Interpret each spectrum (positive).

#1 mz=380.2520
HIGH (above 50% of base peak): 213.122 187.145
MID (10-50%): 380.254 [precursor] 310.213 [C16H28N3O3+ (C2H7NaO lost)] 299.138 215.141 202.087 [C12H12NO2+] 160.040 [C9H6NO2+] 147.112 [C6H15N2O2+] 129.105 120.082 [C8H10N+] 116.073 101.072 [C4H9N2O+] 86.097 [C5H12N+]
Identity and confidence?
Ion C18H35N3NaO4+, likely [M+Na]+ of C18H35N3O4; structure open. This ion alone may not settle the call. Estimated probability 0.90. RT = 2.9 min

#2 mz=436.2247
HIGH (above 50% of base peak): 436.226 [precursor]
MID (10-50%): 129.102 [C6H13N2O+] 116.069 110.073 86.097 [C5H12N+]
LOW (below 10%): 434.258 434.231 276.135 [C12H15FN7+] 213.128 [C15H17O+] 206.102 [C9H12N5O+] 167.097 [C9H12FN2+] 130.105 120.081 84.079
What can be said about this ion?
C23H27FN7O+ fits the precursor and fragments; [M+H]+ of C23H26FN7O. Structure not assigned. RT = 2.5 min

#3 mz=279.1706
HIGH (above 50% of base peak): 120.081 [C8H10N+]
MID (10-50%): 279.173 [precursor] 243.114 234.157 160.040 132.102 [C6H14NO2+] 121.083 116.071 [C5H10NO2+] 106.057 84.083
LOW (below 10%): 226.126 157.071 130.067 [C9H8N+] 86.095
Identity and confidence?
Ion C15H23N2O3+, likely [M+H]+ of C15H22N2O3; structure open. Likely class: Carboxylic acids and derivatives. Estimated probability 0.91. RT = 2.4 min

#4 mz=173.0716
HIGH (above 50% of base peak): 173.072 [precursor]
MID (10-50%): 155.059 [C10H7N2+ (H2O lost)]
LOW (below 10%): 167.013 156.065 150.017 146.060 [C9H8NO+ (HCN lost)] 130.065 [C9H8N+ (HNCO lost)] 128.046 122.012 117.057 113.040 [C9H5+ (CH4N2O lost)] 98.887 97.008 84.960
Best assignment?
Ion C10H9N2O+, likely [M+H]+ of C10H8N2O; structure open. Estimated probability 0.94. RT = 2.7 min

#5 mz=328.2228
HIGH (above 50% of base peak): 328.223 [precursor] 213.160 [C11H21N2O2+]
MID (10-50%): 311.161 229.156 [C11H21N2O3+ (C5H9NO lost)] 196.134 [C11H18NO2+] 116.071 [C5H10NO2+] 86.096 [C5H12N+]
LOW (below 10%): 311.197 [C16H27N2O4+ (NH3 lost)] 230.158 214.163 182.117 [C10H16NO2+] 175.071 [C6H11N2O4+] 167.154 [C10H19N2+] 147.078 [C5H11N2O3+]
What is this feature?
Ion C16H30N3O4+, likely [M+H]+ of C16H29N3O4; structure open. Likely class: Carboxylic acids and derivatives. Estimated probability 0.94. RT = 2.4 min.
Chance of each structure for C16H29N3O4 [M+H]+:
Val-Leu-Pro, CC(C)CC(NC(=O)C(N)C(C)C)C(=O)N1CCCC1C(=O)O 0.15
Val-Ile-Pro, CCC(C)C(NC(=O)C(N)C(C)C)C(=O)N1CCCC1C(=O)O 0.10
Ile-Val-Pro, CCC(C)C(N)C(=O)NC(C(=O)N1CCCC1C(=O)O)C(C)C 0.05
Leu-Val-Pro, CC(C)CC(N)C(=O)NC(C(=O)N1CCCC1C(=O)O)C(C)C 0.05
none of these 0.65

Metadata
Organism: Mus musculus
Instrument: maXis
Preparation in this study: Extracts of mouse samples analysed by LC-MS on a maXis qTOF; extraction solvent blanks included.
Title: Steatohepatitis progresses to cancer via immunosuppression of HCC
Keywords: HCC, NAFLD, NASH
